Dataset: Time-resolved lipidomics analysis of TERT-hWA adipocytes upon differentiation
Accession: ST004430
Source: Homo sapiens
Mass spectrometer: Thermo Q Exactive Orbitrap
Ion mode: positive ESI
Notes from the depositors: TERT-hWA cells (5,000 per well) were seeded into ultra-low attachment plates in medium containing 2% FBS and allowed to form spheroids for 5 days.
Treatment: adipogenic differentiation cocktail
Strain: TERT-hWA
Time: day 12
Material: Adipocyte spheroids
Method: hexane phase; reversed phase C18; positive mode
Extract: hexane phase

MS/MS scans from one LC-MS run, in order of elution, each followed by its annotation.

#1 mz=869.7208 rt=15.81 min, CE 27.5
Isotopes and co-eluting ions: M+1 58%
very strong (over 60%) at m/z 869.7219 [C53H98NaO7+ (precursor)].
medium (5 to 25%) at m/z 321.2406 [C18H34NaO3+] 587.4658 [C35H64NaO5+] 613.4813 [C37H66NaO5+] 615.4969 [C37H68NaO5+].
weak (up to 5%) at m/z 81.0706 [C6H9+] 83.0862 [C6H11+] 95.0861 [C7H11+] 295.2249 [C16H32NaO3+] 311.2585 [C19H35O3+] 549.4893 571.4709 [C35H64NaO4+] 575.5043 597.4863 [C37H66NaO4+].
Which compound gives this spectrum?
Tentative composition C53H98NaO7+.

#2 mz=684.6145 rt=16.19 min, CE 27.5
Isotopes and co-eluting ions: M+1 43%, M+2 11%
very strong (over 60%) at m/z 411.3477 [C25H47O4+] 523.4734 [C33H63O4+].
strong (25 to 60%) at m/z 57.0708 [C4H9+] 71.0863 [C5H11+] 95.0862 [C7H11+] 127.1122 [C8H15O+] 439.3791 [C27H51O4+].
medium (5 to 25%) at m/z 81.0706 [C6H9+] 85.1019 [C6H13+] 91.0580 109.1017 [C8H13+] 145.1227 [C8H17O2+] 211.2059 [C14H27O+] 359.0288.
Which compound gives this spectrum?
[M+NH4]+ of TG 38:0, C41H78O6 (rule-based lipid annotation).

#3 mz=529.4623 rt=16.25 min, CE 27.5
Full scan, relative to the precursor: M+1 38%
very strong (over 60%) at m/z 219.1747 [C15H23O+] 235.1696 [C15H23O2+].
strong (25 to 60%) at m/z 57.0707 [C4H9+] 161.0963 [C11H13O+] 487.4519 [C33H59O2+ (loss of C2H2O)].
medium (5 to 25%) at m/z 71.0863 [C5H11+] 85.1019 [C6H13+] 97.0087 149.0599 [C9H9O2+] 163.1123 [C11H15O+] 165.0551 [C9H9O3+] 203.1071 [C13H15O2+] 233.1907 [C16H25O+] 529.4647 [C35H61O3+ (precursor)].
Identity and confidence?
Tentative composition C35H61O3+. Confidence 0.69.
Possible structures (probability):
CCCCCCCCCCCCCCCCCCOC(=O)CC(O)c1cc(C(C)(C)C)c(O)c(C(C)(C)C)c1 as [M+H-H2O]+, p=0.30
CCCCCCCCCCCCCCCCCCOC(=O)C=Cc1cc(C(C)(C)C)c(O)c(C(C)(C)C)c1 as [M+H]+, p=0.12
none of these, p=0.58

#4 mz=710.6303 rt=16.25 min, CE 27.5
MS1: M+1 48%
very strong (over 60%) at m/z 437.3636 [C27H49O4+].
strong (25 to 60%) at m/z 57.0708 [C4H9+] 71.0863 [C5H11+] 127.1121 [C8H15O+] 411.3477 [C25H47O4+] 439.3791 [C27H51O4+] 549.4889 [C35H65O4+] 577.5200 [C37H69O4+].
medium (5 to 25%) at m/z 81.0706 [C6H9+] 83.0862 [C6H11+] 95.0861 [C7H11+] 97.1018 [C7H13+] 99.0810 [C6H11O+] 109.1017 [C8H13+].
What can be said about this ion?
Level 3: TG 40:1 | C43H80O6 | [M+NH4]+. Only the total of carbons and double bonds is known.

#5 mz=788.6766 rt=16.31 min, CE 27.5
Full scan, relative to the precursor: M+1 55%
very strong (over 60%) at m/z 81.0706 [C6H9+] 95.0861 [C7H11+] 517.4264 [C33H57O4+].
strong (25 to 60%) at m/z 67.0551 [C5H7+] 69.0707 [C5H9+] 83.0863 [C6H11+] 97.1018 [C7H13+] 109.1017 [C8H13+] 121.1016 [C9H13+] 135.1172 [C10H15+] 491.4104 [C31H55O4+] 519.4421 [C33H59O4+] 545.4573 [C35H61O4+] 547.4733 [C35H63O4+].
Identity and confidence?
triacylglycerol; TG 46:4; C49H86O6; [M+NH4]+.

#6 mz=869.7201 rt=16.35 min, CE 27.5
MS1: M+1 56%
very strong (over 60%) at m/z 869.7214 [C53H98NaO7+ (precursor)].
medium (5 to 25%) at m/z 321.2409 [C18H34NaO3+] 587.4652 [C35H64NaO5+] 613.4810 [C37H66NaO5+] 615.4964 [C37H68NaO5+].
weak (up to 5%) at m/z 81.0705 [C6H9+] 83.0862 [C6H11+] 95.0862 [C7H11+] 97.1018 [C7H13+] 293.2094 [C16H30NaO3+] 311.2592 [C19H35O3+] 319.2250 [C18H32NaO3+] 549.4885 571.4706 [C35H64NaO4+].
Best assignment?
Tentative composition C53H98NaO7+.

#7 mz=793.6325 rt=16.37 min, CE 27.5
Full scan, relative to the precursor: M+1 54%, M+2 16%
very strong (over 60%) at m/z 793.6329 [C49H86NaO6+ (precursor)].
medium (5 to 25%) at m/z 74.0972 81.0707 [C6H9+] 95.0861 [C7H11+] 97.0055 97.0091 130.1594 491.4102 517.4262 539.4086 [C33H56NaO4+] 567.4402 [C35H60NaO4+] 569.4571.
weak (up to 5%) at m/z 83.0863 [C6H11+] 121.1017 [C9H13+].
Best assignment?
Ion C49H86NaO6+, likely [M+Na]+ of C49H86O6; structure open. Likely class: Glycerolipids. Confidence 0.91.

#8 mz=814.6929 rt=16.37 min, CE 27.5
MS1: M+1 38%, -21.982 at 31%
very strong (over 60%) at m/z 81.0706 [C6H9+] 95.0862 [C7H11+] 121.1016 [C9H13+] 519.4418 [C33H59O4+] 543.4421 [C35H59O4+] 571.4732 [C37H63O4+].
strong (25 to 60%) at m/z 67.0551 [C5H7+] 69.0707 [C5H9+] 83.0863 [C6H11+] 97.1017 [C7H13+] 107.0861 [C8H11+] 109.1017 [C8H13+] 111.1173 [C8H15+] 135.1171 [C10H15+].
Best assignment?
[M+NH4]+ of TG 48:5, C51H88O6 (rule-based lipid annotation).

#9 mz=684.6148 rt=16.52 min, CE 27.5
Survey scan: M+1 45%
very strong (over 60%) at m/z 411.3479 [C25H47O4+].
strong (25 to 60%) at m/z 71.0863 [C5H11+] 551.5046 [C35H67O4+].
medium (5 to 25%) at m/z 57.0708 [C4H9+] 81.0706 [C6H9+] 83.0863 [C6H11+] 85.1019 [C6H13+] 95.0862 [C7H11+] 97.1018 [C7H13+] 99.0810 [C6H11O+] 109.1017 [C8H13+] 117.0915 [C6H13O2+] 123.1172 [C9H15+] 239.2374 [C16H31O+].
Annotation?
triacylglycerol; TG 38:0; C41H78O6; [M+NH4]+. Sum composition; the individual chains are not resolved.

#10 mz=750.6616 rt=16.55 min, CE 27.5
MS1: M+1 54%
very strong (over 60%) at m/z 88.1128 451.3794 [C28H51O4+] 479.4106 [C30H55O4+].
strong (25 to 60%) at m/z 57.0708 [C4H9+] 81.0706 [C6H9+] 95.0862 [C7H11+] 216.9231 226.9518 575.5051 [C37H67O4+].
medium (5 to 25%) at m/z 69.0708 [C5H9+] 71.0864 [C5H11+] 83.0863 [C6H11+] 121.1016 [C9H13+] 141.1277 [C9H17O+].
Identity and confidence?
The ion is C46H88NO6+. Likely class: Glycerolipids. Confidence 0.98.

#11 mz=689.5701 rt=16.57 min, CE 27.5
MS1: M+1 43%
very strong (over 60%) at m/z 689.5702 [C41H78NaO6+ (precursor)].
strong (25 to 60%) at m/z 411.3477 433.3298 [C25H46NaO4+].
medium (5 to 25%) at m/z 57.0707 [C4H9+] 71.0863 [C5H11+] 95.0862 [C7H11+] 97.0077 99.0810 [C6H11O+] 109.1018 [C8H13+] 551.5047 573.4880 [C35H66NaO4+].
weak (up to 5%) at m/z 81.0706 [C6H9+] 83.0863 [C6H11+] 85.1019 [C6H13+].
Which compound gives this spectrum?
Ion C41H78NaO6+, likely [M+Na]+ of C41H78O6; structure open. Confidence 0.98.

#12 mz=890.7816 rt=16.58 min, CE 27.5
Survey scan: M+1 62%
very strong (over 60%) at m/z 577.5201 [C37H69O4+].
strong (25 to 60%) at m/z 81.0706 [C6H9+] 83.0862 [C6H11+] 95.0862 [C7H11+] 97.1018 [C7H13+] 109.1017 [C8H13+] 121.1016 [C9H13+] 135.1171 [C10H15+] 279.2321 [C18H31O2+] 575.5045 [C37H67O4+] 591.4993 [C37H67O5+] 617.5151 [C39H69O5+].
medium (5 to 25%) at m/z 67.0550 [C5H7+] 69.0707 [C5H9+].
Which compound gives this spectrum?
Tentative composition C55H104NO7+.

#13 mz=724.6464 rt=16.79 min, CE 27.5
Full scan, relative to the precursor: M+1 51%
very strong (over 60%) at m/z 451.3792 [C28H51O4+].
strong (25 to 60%) at m/z 57.0708 [C4H9+] 71.0863 [C5H11+] 81.0706 [C6H9+] 95.0862 [C7H11+] 141.1277 [C9H17O+] 453.3949 [C28H53O4+] 549.4891 [C35H65O4+].
medium (5 to 25%) at m/z 67.0551 [C5H7+] 83.0863 [C6H11+] 85.1019 [C6H13+] 109.1017 [C8H13+] 123.1173 [C9H15+] 237.2217 [C16H29O+].
Annotation?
[M+NH4]+ of TG 41:1, C44H82O6 (rule-based lipid annotation).

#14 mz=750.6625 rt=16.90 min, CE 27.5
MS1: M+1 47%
very strong (over 60%) at m/z 88.1127 477.3950 [C30H53O4+] 549.4892 [C35H65O4+].
strong (25 to 60%) at m/z 57.0708 [C4H9+] 66.0621 69.0707 [C5H9+] 71.0863 [C5H11+] 81.0706 [C6H9+] 83.0863 [C6H11+] 95.0861 [C7H11+] 149.1329 [C11H17+] 216.9231 226.9519 479.4106 [C30H55O4+].
Annotation?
The ion is C46H88NO6+. Likely class: Glycerolipids. Confidence 0.95.

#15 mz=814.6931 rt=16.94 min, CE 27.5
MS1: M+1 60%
very strong (over 60%) at m/z 81.0706 [C6H9+] 95.0862 [C7H11+] 109.1017 [C8H13+] 121.1016 [C9H13+] 493.4267 [C31H57O4+].
strong (25 to 60%) at m/z 57.0708 [C4H9+] 67.0550 [C5H7+] 69.0707 [C5H9+] 83.0862 [C6H11+] 97.1017 [C7H13+] 135.1170 [C10H15+] 283.2272 [C17H31O3+] 519.4412 [C33H59O4+] 547.4734 [C35H63O4+].
Identity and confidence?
[M+NH4]+ of TG 48:5, C51H88O6 (rule-based lipid annotation).

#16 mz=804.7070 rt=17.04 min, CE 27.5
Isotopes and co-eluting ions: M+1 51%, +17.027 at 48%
very strong (over 60%) at m/z 95.0861 [C7H11+] 97.0071 109.1016 [C8H13+].
strong (25 to 60%) at m/z 89.0604 105.0704 [C8H9+] 131.0205 222.0301 226.9521 435.7724 461.3627 [C29H49O4+] 519.4428 [C33H59O4+] 547.4717 584.0464 726.2593.
Annotation?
Level 3: TG 47:3 | C50H90O6 | [M+NH4]+. Sum composition; the individual chains are not resolved.

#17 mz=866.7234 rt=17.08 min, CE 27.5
very strong (over 60%) at m/z 95.0861 [C7H11+] 549.4890 [C35H65O4+] 575.5046 [C37H67O4+] 577.5201 [C37H69O4+].
strong (25 to 60%) at m/z 67.0551 [C5H7+] 81.0706 [C6H9+] 83.0862 [C6H11+] 97.1018 [C7H13+] 109.1017 [C8H13+] 121.1016 [C9H13+] 135.1172 [C10H15+] 311.2586 [C19H35O3+] 547.4735 [C35H63O4+] 551.5034.
Which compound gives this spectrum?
Ion C55H96NO6+, likely [M+NH4]+ of C55H92O6; structure open. Likely class: Glycerolipids. Confidence 0.90.

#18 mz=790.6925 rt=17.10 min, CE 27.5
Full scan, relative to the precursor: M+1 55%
very strong (over 60%) at m/z 519.4421 [C33H59O4+].
strong (25 to 60%) at m/z 547.4733 [C35H63O4+].
medium (5 to 25%) at m/z 67.0550 [C5H7+] 69.0707 [C5H9+] 81.0706 [C6H9+] 83.0862 [C6H11+] 95.0861 [C7H11+] 97.1018 [C7H13+] 109.1017 [C8H13+] 121.1016 [C9H13+] 123.1172 [C9H15+] 135.1171 [C10H15+] 209.1903 [C14H25O+] 237.2216 [C16H29O+].
Identity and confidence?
Level 3: TG 46:3 | C49H88O6 | [M+NH4]+. Only the total of carbons and double bonds is known.

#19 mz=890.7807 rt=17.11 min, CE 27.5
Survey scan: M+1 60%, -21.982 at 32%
very strong (over 60%) at m/z 95.0861 [C7H11+] 577.5201 [C37H69O4+] 591.4995 [C37H67O5+] 617.5151 [C39H69O5+].
strong (25 to 60%) at m/z 71.0863 [C5H11+] 81.0706 [C6H9+] 83.0863 [C6H11+] 97.1018 [C7H13+] 109.1017 [C8H13+] 121.1016 [C9H13+] 135.1172 [C10H15+] 147.1172 [C11H15+] 279.2324 [C18H31O2+] 575.5045 [C37H67O4+].
What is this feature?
Tentative composition C55H104NO7+.

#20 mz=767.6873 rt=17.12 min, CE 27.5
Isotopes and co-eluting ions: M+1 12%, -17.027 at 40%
very strong (over 60%) at m/z 95.0861 [C7H11+] 495.4326 496.4354 522.4545 [C32H60NO4+].
strong (25 to 60%) at m/z 57.0708 [C4H9+] 69.0707 [C5H9+] 81.0706 [C6H9+] 83.0862 [C6H11+] 97.1018 [C7H13+] 109.1017 [C8H13+] 494.4296 521.4486 523.4639 524.4672.
Best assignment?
The ion is C46H91N2O6+. Another ion of the same compound would help confirm this. Confidence 0.90.

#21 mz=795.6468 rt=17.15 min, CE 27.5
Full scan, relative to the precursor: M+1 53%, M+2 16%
very strong (over 60%) at m/z 795.6485 [C49H88NaO6+ (precursor)].
strong (25 to 60%) at m/z 519.4420 541.4240 [C33H58NaO4+].
medium (5 to 25%) at m/z 81.0706 [C6H9+] 83.0862 [C6H11+] 95.0861 [C7H11+] 97.1018 [C7H13+] 121.1016 [C9H13+] 135.1171 [C10H15+] 237.2216 [C16H29O+] 547.4732 569.4551 [C35H62NaO4+].
weak (up to 5%) at m/z 69.0704 [C5H9+] 109.1017 [C8H13+].
Which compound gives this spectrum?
Ion C49H88NaO6+, likely [M+Na]+ of C49H88O6; structure open. Confidence 0.93.

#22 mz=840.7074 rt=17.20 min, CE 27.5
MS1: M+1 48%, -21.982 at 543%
very strong (over 60%) at m/z 95.0862 [C7H11+] 521.4577 [C33H61O4+] 549.4890 [C35H65O4+] 551.5045 [C35H67O4+].
strong (25 to 60%) at m/z 67.0551 [C5H7+] 69.0707 [C5H9+] 71.0863 [C5H11+] 81.0706 [C6H9+] 83.0863 [C6H11+] 97.1018 [C7H13+] 109.1017 [C8H13+] 121.1016 [C9H13+] 123.1173 [C9H15+] 135.1172 [C10H15+].
What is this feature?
Ion C53H94NO6+, likely [M+NH4]+ of C53H90O6; structure open. Likely class: Glycerolipids. Confidence 0.96.

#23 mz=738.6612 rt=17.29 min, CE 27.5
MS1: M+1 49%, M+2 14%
very strong (over 60%) at m/z 465.3949 [C29H53O4+].
strong (25 to 60%) at m/z 57.0708 [C4H9+] 71.0863 [C5H11+] 81.0706 [C6H9+] 83.0862 [C6H11+] 95.0861 [C7H11+] 109.1017 [C8H13+] 439.3790 [C27H51O4+] 467.4105 [C29H55O4+] 493.4262 [C31H57O4+] 521.4575 [C33H61O4+] 549.4887 [C35H65O4+] 577.5200 [C37H69O4+].
medium (5 to 25%) at m/z 495.4417 [C31H59O4+].
Which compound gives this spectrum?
Level 3: TG 42:1 | C45H84O6 | [M+NH4]+. Only the total of carbons and double bonds is known.

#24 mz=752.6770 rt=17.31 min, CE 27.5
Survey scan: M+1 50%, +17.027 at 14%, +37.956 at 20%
very strong (over 60%) at m/z 95.0861 [C7H11+] 479.4106 [C30H55O4+] 481.4262 [C30H57O4+] 549.4890 [C35H65O4+].
strong (25 to 60%) at m/z 69.0707 [C5H9+] 81.0706 [C6H9+].
medium (5 to 25%) at m/z 57.0708 [C4H9+] 71.0863 [C5H11+] 83.0863 [C6H11+] 97.1018 [C7H13+] 109.1017 [C8H13+] 121.1018 [C9H13+] 151.1485 [C11H19+] 237.2216 [C16H29O+].
What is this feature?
Lipid: TG 43:1 (C46H86O6, [M+NH4]+). Only the total of carbons and double bonds is known.

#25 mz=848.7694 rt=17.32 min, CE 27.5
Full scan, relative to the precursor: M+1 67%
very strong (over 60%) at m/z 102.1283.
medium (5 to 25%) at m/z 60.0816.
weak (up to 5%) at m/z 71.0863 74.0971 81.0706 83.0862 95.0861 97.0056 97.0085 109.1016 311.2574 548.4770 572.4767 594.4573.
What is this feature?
The ion is C53H102NO6+. Likely class: Glycerolipids. Confidence 0.95.

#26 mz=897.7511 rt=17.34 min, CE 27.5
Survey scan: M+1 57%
very strong (over 60%) at m/z 897.7535 [C55H102NaO7+ (precursor)].
medium (5 to 25%) at m/z 321.2410 [C18H34NaO3+] 349.2722 [C20H38NaO3+] 615.4964 [C37H68NaO5+] 641.5126 [C39H70NaO5+] 643.5298.
weak (up to 5%) at m/z 81.0707 [C6H9+] 83.0863 [C6H11+] 95.0861 [C7H11+] 97.0076 109.1019 [C8H13+] 577.5194 599.5043 614.4859.
Identity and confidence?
Tentative composition C55H102NaO7+.

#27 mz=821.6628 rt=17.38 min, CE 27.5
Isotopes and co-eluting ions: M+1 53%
very strong (over 60%) at m/z 821.6639 [C51H90NaO6+ (precursor)].
medium (5 to 25%) at m/z 74.0972 81.0706 [C6H9+] 95.0861 [C7H11+] 519.4418 541.4237 [C33H58NaO4+] 545.4576 567.4396 [C35H60NaO4+] 573.4885 595.4711 [C37H64NaO4+].
weak (up to 5%) at m/z 109.1016 [C8H13+] 121.1016 [C9H13+] 135.1171 [C10H15+] 569.4547 [C35H62NaO4+].
Which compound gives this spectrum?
Ion C51H90NaO6+, likely [M+Na]+ of C51H90O6; structure open. Likely class: Glycerolipids. Confidence 0.93.

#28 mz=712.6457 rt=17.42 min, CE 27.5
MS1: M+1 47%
very strong (over 60%) at m/z 439.3793 [C27H51O4+].
strong (25 to 60%) at m/z 57.0708 [C4H9+] 551.5048 [C35H67O4+].
medium (5 to 25%) at m/z 71.0863 [C5H11+] 81.0706 [C6H9+] 83.0862 [C6H11+] 85.1019 [C6H13+] 95.0862 [C7H11+] 97.1018 [C7H13+] 109.1017 [C8H13+] 127.1121 [C8H15O+] 239.2373 [C16H31O+] 467.4105 [C29H55O4+] 523.4734 [C33H63O4+].
What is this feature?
[M+NH4]+ of TG 40:0, C43H82O6 (rule-based lipid annotation).

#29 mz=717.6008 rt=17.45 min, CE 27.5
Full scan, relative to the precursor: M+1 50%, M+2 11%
very strong (over 60%) at m/z 717.6020 [C43H82NaO6+ (precursor)].
strong (25 to 60%) at m/z 439.3792.
medium (5 to 25%) at m/z 57.0708 [C4H9+] 71.0864 [C5H11+] 81.0707 [C6H9+] 85.1020 [C6H13+] 95.0861 [C7H11+] 109.1017 [C8H13+] 127.1122 [C8H15O+] 461.3608 [C27H50NaO4+] 523.4736 551.5044 573.4874 [C35H66NaO4+].
weak (up to 5%) at m/z 97.0071.
Which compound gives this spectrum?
Ion C43H82NaO6+, likely [M+Na]+ of C43H82O6; structure open. Likely class: Glycerolipids. Confidence 0.99.

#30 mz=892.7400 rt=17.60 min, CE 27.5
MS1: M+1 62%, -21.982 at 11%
very strong (over 60%) at m/z 547.4734 [C35H63O4+].
strong (25 to 60%) at m/z 67.0551 [C5H7+] 69.0707 [C5H9+] 81.0706 [C6H9+] 83.0862 [C6H11+] 93.0705 [C7H9+] 95.0861 [C7H11+] 97.1018 [C7H13+] 109.1017 [C8H13+] 121.1016 [C9H13+] 135.1171 [C10H15+] 237.2217 [C16H29O+] 621.4893 [C41H65O4+].
medium (5 to 25%) at m/z 123.1172 [C9H15+].
Which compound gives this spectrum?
Level 3: TG 54:8 | C57H94O6 | [M+NH4]+. Sum composition; the individual chains are not resolved.

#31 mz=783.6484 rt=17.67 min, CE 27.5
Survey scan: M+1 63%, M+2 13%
very strong (over 60%) at m/z 783.6484 [C48H88NaO6+ (precursor)].
medium (5 to 25%) at m/z 95.0862 [C7H11+] 97.0068 507.4419 519.4430 529.4241 [C32H58NaO4+] 535.4728 541.4236 [C33H58NaO4+] 557.4553 [C34H62NaO4+].
weak (up to 5%) at m/z 81.0707 [C6H9+] 83.0863 [C6H11+] 97.1019 [C7H13+] 109.1018 [C8H13+] 533.4579.
What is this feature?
Ion C48H88NaO6+, likely [M+Na]+ of C48H88O6; structure open. Likely class: Glycerolipids. Confidence 0.98.

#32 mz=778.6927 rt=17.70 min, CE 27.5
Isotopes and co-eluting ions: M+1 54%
very strong (over 60%) at m/z 507.4420 [C32H59O4+] 519.4420 [C33H59O4+] 535.4733 [C34H63O4+].
strong (25 to 60%) at m/z 57.0708 [C4H9+] 69.0707 [C5H9+] 81.0706 [C6H9+] 83.0863 [C6H11+] 95.0861 [C7H11+] 97.1018 [C7H13+] 109.1017 [C8H13+] 121.1016 [C9H13+] 135.1172 [C10H15+] 533.4578 [C34H61O4+].
medium (5 to 25%) at m/z 71.0863 [C5H11+].
What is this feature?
Level 3: TG 45:2 | C48H88O6 | [M+NH4]+. Sum composition; the individual chains are not resolved.

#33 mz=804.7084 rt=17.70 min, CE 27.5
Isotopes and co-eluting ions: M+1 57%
very strong (over 60%) at m/z 533.4576 [C34H61O4+].
strong (25 to 60%) at m/z 81.0706 [C6H9+] 83.0862 [C6H11+] 95.0862 [C7H11+] 109.1017 [C8H13+] 121.1016 [C9H13+] 135.1171 [C10H15+] 519.4420 [C33H59O4+] 547.4733 [C35H63O4+] 561.4886 [C36H65O4+].
medium (5 to 25%) at m/z 67.0551 [C5H7+] 69.0707 [C5H9+] 97.1018 [C7H13+] 237.2217 [C16H29O+].
Annotation?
Level 3: TG 47:3 | C50H90O6 | [M+NH4]+. Sum composition; the individual chains are not resolved.
